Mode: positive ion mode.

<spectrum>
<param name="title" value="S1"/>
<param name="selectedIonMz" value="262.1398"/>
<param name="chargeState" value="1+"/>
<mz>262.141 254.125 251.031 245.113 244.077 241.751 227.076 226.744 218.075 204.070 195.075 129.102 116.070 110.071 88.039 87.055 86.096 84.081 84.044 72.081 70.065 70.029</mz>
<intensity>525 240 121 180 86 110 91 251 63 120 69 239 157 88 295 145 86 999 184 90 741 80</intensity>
<label>"precursor" "" "" "C10H17N2O5+ loss of NH3" "" "" "" "" "" "" "" "C6H13N2O+" "C5H10NO2+" "C5H8N3+" "C3H6NO2+" "C3H7N2O+" "C5H12N+" "C5H10N+" "C4H6NO+" "C4H10N+" "C4H8N+" "C3H4NO+"</label>
</spectrum>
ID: Ion C10H20N3O5+, likely [M+H]+ of C10H19N3O5; structure open. Class: Carboxylic acids and derivatives. Confidence 0.96. Eluted at 2.5 min. Energy setting: 32.
Structure candidates for C10H19N3O5 [M+H]+, most likely first: H-Lys-Asp-OH, NCCCCC(N)C(=O)NC(CC(=O)O)C(=O)O (0.10); not listed (0.90)

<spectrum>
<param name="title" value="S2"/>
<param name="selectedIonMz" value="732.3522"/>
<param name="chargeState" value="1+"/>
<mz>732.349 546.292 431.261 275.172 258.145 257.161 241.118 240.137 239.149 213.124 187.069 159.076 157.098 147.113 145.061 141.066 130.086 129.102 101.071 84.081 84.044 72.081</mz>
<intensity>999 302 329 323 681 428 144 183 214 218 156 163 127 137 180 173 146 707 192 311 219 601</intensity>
<label>"precursor" "" "" "C11H23N4O4+" "C11H20N3O4+" "C11H21N4O3+" "C11H17N2O4+" "C14H16N4+•" "" "C10H17N2O3+" "" "C6H11N2O3+" "C7H13N2O2+" "C6H15N2O2+" "C5H9N2O3+" "C6H9N2O2+" "C6H12NO2+" "C6H13N2O+" "C4H9N2O+" "C5H10N+" "C4H6NO+" "C4H10N+"</label>
</spectrum>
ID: Ion C29H50N9O13+, likely [M+H]+ of C29H49N9O13; structure open. Confidence 0.96. Eluted at 2.4 min. Energy setting: 32.

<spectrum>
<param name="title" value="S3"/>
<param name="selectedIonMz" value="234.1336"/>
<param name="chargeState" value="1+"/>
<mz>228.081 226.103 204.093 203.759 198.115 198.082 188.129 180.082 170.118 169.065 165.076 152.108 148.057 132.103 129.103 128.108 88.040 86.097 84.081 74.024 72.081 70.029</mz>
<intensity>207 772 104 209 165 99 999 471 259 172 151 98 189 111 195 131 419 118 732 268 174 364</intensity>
<label>"" "" "" "" "" "" "C9H18NO3+ loss of CH2O2" "" "C9H16NO2+ loss of CH2O2 + H2O" "" "C6H13O5+ loss of C4H7N" "C9H14NO+ loss of CH6O4" "" "" "" "C7H14NO+" "C3H6NO2+" "C5H12N+" "C5H10N+" "C2H4NO2+" "C4H10N+" "C3H4NO+"</label>
</spectrum>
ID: Ion C10H20NO5+, likely [M+H]+ of C10H19NO5; structure open. Class: Carboxylic acids and derivatives. Confidence 0.97. Eluted at 2.2 min. Energy setting: 32.

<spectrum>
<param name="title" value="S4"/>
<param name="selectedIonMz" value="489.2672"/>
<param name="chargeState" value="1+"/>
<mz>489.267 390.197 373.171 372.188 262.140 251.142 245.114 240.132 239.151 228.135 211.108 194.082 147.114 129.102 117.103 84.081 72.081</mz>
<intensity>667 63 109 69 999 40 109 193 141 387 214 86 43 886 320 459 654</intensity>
<label>"precursor" "" "C15H25N4O7+" "C15H26N5O6+" "C10H20N3O5+" "" "C10H17N2O5+" "" "C11H19N4O2+" "C10H18N3O3+" "C10H15N2O3+" "C10H12NO3+" "" "C6H13N2O+" "C5H13N2O+" "C5H10N+" "C4H10N+"</label>
</spectrum>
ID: Ion C20H37N6O8+, likely [M+H]+ of C20H36N6O8; structure open. Class: Carboxylic acids and derivatives. Confidence 1.00. Eluted at 2.3 min. Energy setting: 32.
Structure candidates for C20H36N6O8 [M+H]+, most likely first: CC(C)C(N)C(=O)NC(CCC(N)=O)C(=O)NC(CCCCN)C(=O)NC(CC(=O)O)C(=O)O (in silico) (0.17); not listed (0.83)

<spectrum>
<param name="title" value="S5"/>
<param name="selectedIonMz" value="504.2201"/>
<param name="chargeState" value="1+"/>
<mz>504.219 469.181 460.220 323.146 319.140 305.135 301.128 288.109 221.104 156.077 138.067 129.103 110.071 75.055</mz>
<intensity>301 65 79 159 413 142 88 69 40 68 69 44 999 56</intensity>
<label>"precursor" "" "" "C13H19N6O4+" "C15H19N4O4+" "" "C14H21O7+" "" "C10H13N4O2+" "C6H10N3O2+" "" "C6H13N2O+" "C5H8N3+" "C2H7N2O+"</label>
</spectrum>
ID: Ion C22H30N7O7+, likely [M+H]+ of C22H29N7O7; structure open. Class: Polypeptides. Confidence 1.00. Eluted at 2.5 min. Energy setting: 32.
Structure candidates for C22H29N7O7 [M+H]+, most likely first: NCC(=O)NC(CCC(N)=O)C(=O)NC(Cc1cnc[nH]1)C(=O)NC(Cc1ccc(O)cc1)C(=O)O (in silico) (0.19); not listed (0.81)

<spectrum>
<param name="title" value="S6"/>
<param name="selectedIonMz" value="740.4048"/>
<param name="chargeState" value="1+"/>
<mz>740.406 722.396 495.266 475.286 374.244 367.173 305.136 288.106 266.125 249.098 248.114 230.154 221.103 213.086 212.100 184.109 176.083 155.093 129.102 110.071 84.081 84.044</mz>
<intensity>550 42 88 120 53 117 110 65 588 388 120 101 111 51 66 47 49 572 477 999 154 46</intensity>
<label>"precursor" "C31H52N11O9+ loss of H2O" "" "" "C21H32N3O3+" "" "" "C8H14N7O5+" "" "C11H13N4O3+" "C11H14N5O2+" "C15H20NO+" "" "C9H13N2O4+" "" "C8H14N3O2+" "" "C6H11N4O+" "C6H13N2O+" "C5H8N3+" "C5H10N+" "C4H6NO+"</label>
</spectrum>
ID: Ion C31H54N11O10+, likely [M+H]+ of C31H53N11O10; structure open. Class: Polypeptides. Confidence 0.93. Eluted at 2.6 min. Energy setting: 32.

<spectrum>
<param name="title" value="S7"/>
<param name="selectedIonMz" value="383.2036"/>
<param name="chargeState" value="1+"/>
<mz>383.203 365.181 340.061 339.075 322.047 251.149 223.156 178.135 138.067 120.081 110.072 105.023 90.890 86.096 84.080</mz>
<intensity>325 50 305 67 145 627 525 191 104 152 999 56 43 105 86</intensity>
<label>"precursor" "" "" "" "" "" "C11H19N4O+" "C12H18O+•" "C8H10O2+•" "C8H10N+" "C5H8N3+" "" "" "C5H12N+" "C5H10N+"</label>
</spectrum>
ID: Ion C16H27N6O5+, likely [M+H]+ of C16H26N6O5; structure open. Class: Polypeptides. Confidence 0.97. Eluted at 2.1 min. Energy setting: 32.

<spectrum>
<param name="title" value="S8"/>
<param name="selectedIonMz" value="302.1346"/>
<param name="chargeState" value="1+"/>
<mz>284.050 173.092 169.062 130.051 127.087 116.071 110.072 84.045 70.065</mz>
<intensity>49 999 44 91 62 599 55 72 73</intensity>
<label>"" "C7H13N2O3+" "C7H9N2O3+" "C5H8NO3+" "C6H11N2O+" "C5H10NO2+" "C5H8N3+" "C4H6NO+" "C4H8N+"</label>
</spectrum>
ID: Ion C12H20N3O6+, likely [M+H]+ of C12H19N3O6; structure open. Class: Carboxylic acids and derivatives. Confidence 1.00. Eluted at 2.6 min. Energy setting: 32.
Structure candidates for C12H19N3O6 [M+H]+, most likely first: NC(CCC(=O)NCC(=O)N1CCCC1C(=O)O)C(=O)O (in silico) (0.22); not listed (0.78)

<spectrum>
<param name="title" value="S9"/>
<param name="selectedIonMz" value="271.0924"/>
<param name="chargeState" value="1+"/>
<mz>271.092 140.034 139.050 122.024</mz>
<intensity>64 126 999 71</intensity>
<label>"precursor" "C6H6NO3+" "C6H7N2O2+" "C6H4NO2+"</label>
</spectrum>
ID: Ion C11H15N2O6+, likely [M+H]+ of C11H14N2O6; structure open. Confidence 0.86. Eluted at 2.5 min. Energy setting: 32.
Structure candidates for C11H14N2O6 [M+H]+, most likely first: 1 Beta-ribofuranosylpyridin-4-one 3-carboxamide, NC(=O)c1cn(C2OC(CO)C(O)C2O)ccc1=O (0.07); NC(=O)c1cccn(C2OC(CO)C(O)C2O)c1=O (0.06); not listed (0.87)

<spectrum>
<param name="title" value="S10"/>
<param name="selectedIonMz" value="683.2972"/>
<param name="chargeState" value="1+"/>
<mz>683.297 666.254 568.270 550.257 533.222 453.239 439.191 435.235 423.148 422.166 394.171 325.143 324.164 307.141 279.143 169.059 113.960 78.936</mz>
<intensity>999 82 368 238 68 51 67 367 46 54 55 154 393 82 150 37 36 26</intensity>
<label>"precursor" "" "C22H39N7NaO9+" "" "" "" "" "" "" "" "" "" "C12H23N5NaO4+" "" "" "C5H10N2NaO3+" "" ""</label>
</spectrum>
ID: Ion C26H44N8NaO12+, likely [M+Na]+ of C26H44N8O12; structure open. Class: Carboxylic acids and derivatives. Confidence 0.97. Eluted at 2.2 min. Energy setting: 32.

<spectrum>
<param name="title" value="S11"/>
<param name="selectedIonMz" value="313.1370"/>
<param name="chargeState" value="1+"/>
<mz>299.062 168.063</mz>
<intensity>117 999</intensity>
<label>"" "C6H11NNaO3+"</label>
</spectrum>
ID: The ion is C12H22N2NaO6+. Confidence 0.98. Eluted at 2.6 min. Energy setting: 32.

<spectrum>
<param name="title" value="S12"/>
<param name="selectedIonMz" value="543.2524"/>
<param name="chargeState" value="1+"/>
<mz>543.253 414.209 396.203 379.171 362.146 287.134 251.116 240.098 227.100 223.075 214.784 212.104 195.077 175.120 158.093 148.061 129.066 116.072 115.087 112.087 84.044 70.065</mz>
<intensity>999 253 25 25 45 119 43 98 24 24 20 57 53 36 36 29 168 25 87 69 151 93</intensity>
<label>"precursor" "C16H28N7O6+" "" "C15H27N2O9+" "C16H20N5O5+" "" "C13H17NO4+•" "C10H14N3O4+" "" "C15H11O2+" "" "C9H14N3O3+" "C9H11N2O3+" "" "C6H12N3O2+" "" "C5H9N2O2+" "" "C5H11N2O+" "C5H10N3+" "C4H6NO+" "C4H8N+"</label>
</spectrum>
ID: Ion C21H35N8O9+, likely [M+H]+ of C21H34N8O9; structure open. Class: Polypeptides. Confidence 0.99. Eluted at 2.3 min. Energy setting: 32.
Structure candidates for C21H34N8O9 [M+H]+, most likely first: N=C(N)NCCCC(NC(=O)C(CCC(N)=O)NC(=O)C1CCC(=O)N1)C(=O)NC(CCC(=O)O)C(=O)O (in silico) (0.22); not listed (0.78)

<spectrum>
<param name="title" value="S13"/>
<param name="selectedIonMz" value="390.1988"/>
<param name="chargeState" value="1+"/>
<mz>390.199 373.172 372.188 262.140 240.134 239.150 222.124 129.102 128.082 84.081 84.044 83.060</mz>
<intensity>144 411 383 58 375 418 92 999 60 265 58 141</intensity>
<label>"precursor" "C15H25N4O7+ loss of NH3" "C15H26N5O6+ loss of H2O" "C10H20N3O5+" "C11H18N3O3+" "C11H19N4O2+" "C11H16N3O2+" "C6H13N2O+" "C5H10N3O+" "C5H10N+" "C4H6NO+" "C4H7N2+"</label>
</spectrum>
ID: Ion C15H28N5O7+, likely [M+H]+ of C15H27N5O7; structure open. Class: Polypeptides. Confidence 1.00. Eluted at 2.3 min. Energy setting: 32.
Structure candidates for C15H27N5O7 [M+H]+, most likely first: Gln-Lys-Asp, NCCCCC(NC(=O)C(N)CCC(N)=O)C(=O)NC(CC(=O)O)C(=O)O (0.48); not listed (0.52)

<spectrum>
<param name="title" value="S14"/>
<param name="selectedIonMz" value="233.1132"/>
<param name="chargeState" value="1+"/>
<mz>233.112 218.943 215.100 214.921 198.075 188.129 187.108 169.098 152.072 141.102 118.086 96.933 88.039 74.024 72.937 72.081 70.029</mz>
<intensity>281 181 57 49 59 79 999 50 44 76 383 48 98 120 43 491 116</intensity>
<label>"precursor" "" "" "" "" "" "C8H15N2O3+ loss of CH2O2" "" "" "C7H13N2O+ loss of C2H4O4" "C5H12NO2+" "" "" "C2H4NO2+" "" "C4H10N+" "C3H4NO+"</label>
</spectrum>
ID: Tentative: Aspartyl-Valine (C9H16N2O5, [M+H]+), C(C)(C)C(NC(=O)C(N)CC(=O)O)C(=O)O, or a close isomer. Class: Organic acids and derivatives > Carboxylic acids and derivatives. Eluted at 2.3 min. Energy setting: 32.

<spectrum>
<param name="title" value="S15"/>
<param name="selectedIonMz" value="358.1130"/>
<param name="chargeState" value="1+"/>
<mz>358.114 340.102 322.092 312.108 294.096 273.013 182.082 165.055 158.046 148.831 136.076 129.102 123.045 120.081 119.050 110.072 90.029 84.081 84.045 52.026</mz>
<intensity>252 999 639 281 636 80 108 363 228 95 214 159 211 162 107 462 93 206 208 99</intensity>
<label>"precursor" "C15H18NO8+ loss of H2O" "C15H16NO7+ loss of 2 H2O" "C14H18NO7+ loss of CH2O2" "" "" "C9H12NO3+" "C9H9O3+" "" "" "C8H10NO+" "" "" "C8H10N+" "C8H7O+" "" "" "C5H10N+" "C4H6NO+" ""</label>
</spectrum>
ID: Ion C15H20NO9+, likely [M+H]+ of C15H19NO9; structure open. Class: Carboxylic acids and derivatives. Confidence 0.97. Eluted at 2.1 min. Energy setting: 32.

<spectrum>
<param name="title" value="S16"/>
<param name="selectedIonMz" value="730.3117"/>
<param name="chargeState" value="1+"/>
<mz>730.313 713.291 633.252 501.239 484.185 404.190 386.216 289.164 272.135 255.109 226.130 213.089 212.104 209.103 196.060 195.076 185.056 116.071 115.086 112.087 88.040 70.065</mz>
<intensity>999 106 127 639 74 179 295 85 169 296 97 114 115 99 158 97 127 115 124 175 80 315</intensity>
<label>"precursor" "" "C26H35N9O10+•" "" "C12H26N11O10+" "" "" "" "C10H18N5O4+" "" "C9H16N5O2+" "C10H9N6+" "C9H14N3O3+" "" "C9H10NO4+" "C9H11N2O3+" "C7H9N2O4+" "C5H10NO2+" "C5H11N2O+" "C5H10N3+" "C3H6NO2+" "C4H8N+"</label>
</spectrum>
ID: Ion C27H44N11O13+, likely [M+H]+ of C27H43N11O13; structure open. Class: Peptidomimetics. Confidence 0.97. Eluted at 2.4 min. Energy setting: 32.
Structure candidates for C27H43N11O13 [M+H]+, most likely first: N=C(N)NCCCC(NC(=O)C(CC(=O)O)NC(=O)C(CC(=O)O)NC(=O)C(N)CC(N)=O)C(=O)NC(CC(N)=O)C(=O)N1CCCC1C(=O)O (in silico) (0.11); not listed (0.89)

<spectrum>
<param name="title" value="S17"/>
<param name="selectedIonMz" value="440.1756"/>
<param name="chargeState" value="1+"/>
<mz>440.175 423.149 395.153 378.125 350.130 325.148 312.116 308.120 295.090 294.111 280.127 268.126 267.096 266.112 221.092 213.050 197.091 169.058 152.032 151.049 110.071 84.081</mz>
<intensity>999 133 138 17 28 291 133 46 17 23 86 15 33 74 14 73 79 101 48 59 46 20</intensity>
<label>"precursor" "C16H24N4NaO8+ loss of NH3" "C15H24N4NaO7+ loss of CH3NO" "" "C11H20N5O8+ loss of C5H7Na" "C12H22N4NaO5+" "C8H18N5O8+" "C9H18N5O7+" "" "" "C11H19N3NaO4+" "C7H18N5O6+" "C10H16N2NaO5+" "C10H17N3NaO4+" "C11H13N2O3+" "C6H7N5O4+•" "C7H11N5O2+•" "C5H10N2NaO3+" "C5H7NNaO3+" "C5H8N2NaO2+" "C5H8N3+" "C5H10N+"</label>
</spectrum>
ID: Ion C16H27N5NaO8+, likely [M+Na]+ of C16H27N5O8; structure open. Confidence 0.98. Eluted at 2.4 min. Energy setting: 32.

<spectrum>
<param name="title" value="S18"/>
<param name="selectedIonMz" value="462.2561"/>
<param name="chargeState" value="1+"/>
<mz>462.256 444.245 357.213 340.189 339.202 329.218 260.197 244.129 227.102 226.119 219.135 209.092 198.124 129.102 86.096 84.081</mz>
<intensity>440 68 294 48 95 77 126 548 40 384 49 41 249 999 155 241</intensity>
<label>"precursor" "C19H34N5O7+ loss of H2O" "C16H29N4O5+" "" "" "C15H29N4O4+" "C12H26N3O3+" "C10H18N3O4+" "C10H15N2O4+" "C10H16N3O3+" "C9H19N2O4+" "C10H13N2O3+" "C9H16N3O2+" "C6H13N2O+" "C5H12N+" "C5H10N+"</label>
</spectrum>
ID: Ion C19H36N5O8+, likely [M+H]+ of C19H35N5O8; structure open. Class: Polypeptides. Confidence 1.00. Eluted at 2.6 min. Energy setting: 32.
Structure candidates for C19H35N5O8 [M+H]+, most likely first: CCC(C)C(NC(=O)C(CCCCN)NC(=O)C(N)CC(=O)O)C(=O)NC(CO)C(=O)O (in silico) (0.15); CC(C)CC(NC(=O)C(CCCCN)NC(=O)C(N)CC(=O)O)C(=O)NC(CO)C(=O)O (in silico) (0.03); not listed (0.82)

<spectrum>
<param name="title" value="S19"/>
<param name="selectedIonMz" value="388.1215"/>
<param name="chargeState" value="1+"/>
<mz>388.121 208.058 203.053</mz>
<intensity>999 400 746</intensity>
<label>"precursor" "C8H11NNaO4+" "C6H12NaO6+"</label>
</spectrum>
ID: Ion C14H23NNaO10+, likely [M+Na]+ of C14H23NO10; structure open. Class: Organooxygen compounds. Confidence 0.95. Eluted at 2.1 min. Energy setting: 32.

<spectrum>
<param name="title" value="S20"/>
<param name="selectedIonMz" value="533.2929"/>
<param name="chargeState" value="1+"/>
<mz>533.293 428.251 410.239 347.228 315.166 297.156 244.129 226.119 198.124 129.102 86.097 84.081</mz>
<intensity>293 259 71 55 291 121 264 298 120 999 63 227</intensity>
<label>"precursor" "C19H34N5O6+" "" "C15H31N4O5+" "" "C13H21N4O4+" "C10H18N3O4+" "C10H16N3O3+" "C9H16N3O2+" "C6H13N2O+" "C5H12N+" "C5H10N+"</label>
</spectrum>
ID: Ion C22H41N6O9+, likely [M+H]+ of C22H40N6O9; structure open. Class: Carboxylic acids and derivatives. Confidence 1.00. Eluted at 2.6 min. Energy setting: 32.

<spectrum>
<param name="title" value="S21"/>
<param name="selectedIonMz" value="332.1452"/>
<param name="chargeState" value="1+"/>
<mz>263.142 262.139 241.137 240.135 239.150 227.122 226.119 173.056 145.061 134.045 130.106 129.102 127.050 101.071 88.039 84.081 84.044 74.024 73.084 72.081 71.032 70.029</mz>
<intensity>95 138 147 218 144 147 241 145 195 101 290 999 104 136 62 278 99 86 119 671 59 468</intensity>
<label>"" "C10H20N3O5+ loss of C3H2O2" "" "" "" "" "C10H16N3O3+" "C6H9N2O4+" "C5H9N2O3+" "C4H8NO4+" "" "C6H13N2O+" "C5H7N2O2+" "C4H9N2O+" "C3H6NO2+" "C5H10N+" "C4H6NO+" "C2H4NO2+" "" "C4H10N+" "" "C3H4NO+"</label>
</spectrum>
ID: Ion C13H22N3O7+, likely [M+H]+ of C13H21N3O7; structure open. Confidence 0.97. Eluted at 2.2 min. Energy setting: 32.

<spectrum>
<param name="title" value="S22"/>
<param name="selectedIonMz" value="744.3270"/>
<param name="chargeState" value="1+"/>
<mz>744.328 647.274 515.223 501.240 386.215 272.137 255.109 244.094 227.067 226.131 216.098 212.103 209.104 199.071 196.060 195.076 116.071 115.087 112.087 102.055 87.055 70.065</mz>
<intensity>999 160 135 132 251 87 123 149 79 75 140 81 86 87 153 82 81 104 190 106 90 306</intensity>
<label>"precursor" "C23H39N10O12+ loss of C5H7NO" "" "" "" "C11H14N9+" "" "" "" "C9H16N5O2+" "C8H14N3O4+" "C9H14N3O3+" "C9H13N4O2+" "C8H11N2O4+" "C9H10NO4+" "C9H11N2O3+" "C5H10NO2+" "C5H11N2O+" "C5H10N3+" "C4H8NO2+" "C3H7N2O+" "C4H8N+"</label>
</spectrum>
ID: Ion C28H46N11O13+, likely [M+H]+ of C28H45N11O13; structure open. Class: Polypeptides. Confidence 0.99. Eluted at 2.4 min. Energy setting: 32.
Structure candidates for C28H45N11O13 [M+H]+, most likely first: N=C(N)NCCCC(NC(=O)C(CC(=O)O)NC(=O)C(CCC(=O)O)NC(=O)C(N)CC(N)=O)C(=O)NC(CC(N)=O)C(=O)N1CCCC1C(=O)O (in silico) (0.13); not listed (0.87)

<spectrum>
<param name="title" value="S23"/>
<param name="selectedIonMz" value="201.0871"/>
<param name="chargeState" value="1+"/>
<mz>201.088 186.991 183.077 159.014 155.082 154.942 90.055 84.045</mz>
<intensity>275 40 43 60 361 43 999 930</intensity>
<label>"precursor" "" "C8H11N2O3+ loss of H2O" "" "C7H11N2O2+ loss of CH2O2" "" "C3H8NO2+" "C4H6NO+"</label>
</spectrum>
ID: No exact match. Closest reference: Pyroglutamylglycine, O=C(O)CNC(=O)C1CCC(=O)N1 ([M+H]+ 187.0713), shifted by +14.0157 (+CH2). Ion C8H13N2O4+, neutral C8H12N2O4. The link is tentative. Eluted at 2.3 min. Energy setting: 32.

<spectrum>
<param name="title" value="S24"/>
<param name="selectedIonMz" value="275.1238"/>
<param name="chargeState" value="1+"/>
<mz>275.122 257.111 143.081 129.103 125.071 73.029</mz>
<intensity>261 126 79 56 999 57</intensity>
<label>"precursor" "" "C6H11N2O2+" "C6H13N2O+" "C6H9N2O+" "C3H5O2+"</label>
</spectrum>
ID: Ion C11H19N2O6+, likely [M+H]+ of C11H18N2O6; structure open. Confidence 0.98. Eluted at 2.2 min. Energy setting: 32.

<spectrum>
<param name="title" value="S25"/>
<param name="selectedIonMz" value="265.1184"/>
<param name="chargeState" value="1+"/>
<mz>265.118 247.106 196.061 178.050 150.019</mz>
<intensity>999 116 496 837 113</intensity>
<label>"precursor" "" "C9H10NO4+ loss of C4H7N" "C9H8NO3+ loss of C4H9NO" "C7H4NO3+"</label>
</spectrum>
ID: Ion C13H17N2O4+, likely [M+H]+ of C13H16N2O4; structure open. Confidence 0.76. Eluted at 2.4 min. Energy setting: 32.

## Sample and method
Instrument: Thermo Q Exactive HF-X Orbitrap
This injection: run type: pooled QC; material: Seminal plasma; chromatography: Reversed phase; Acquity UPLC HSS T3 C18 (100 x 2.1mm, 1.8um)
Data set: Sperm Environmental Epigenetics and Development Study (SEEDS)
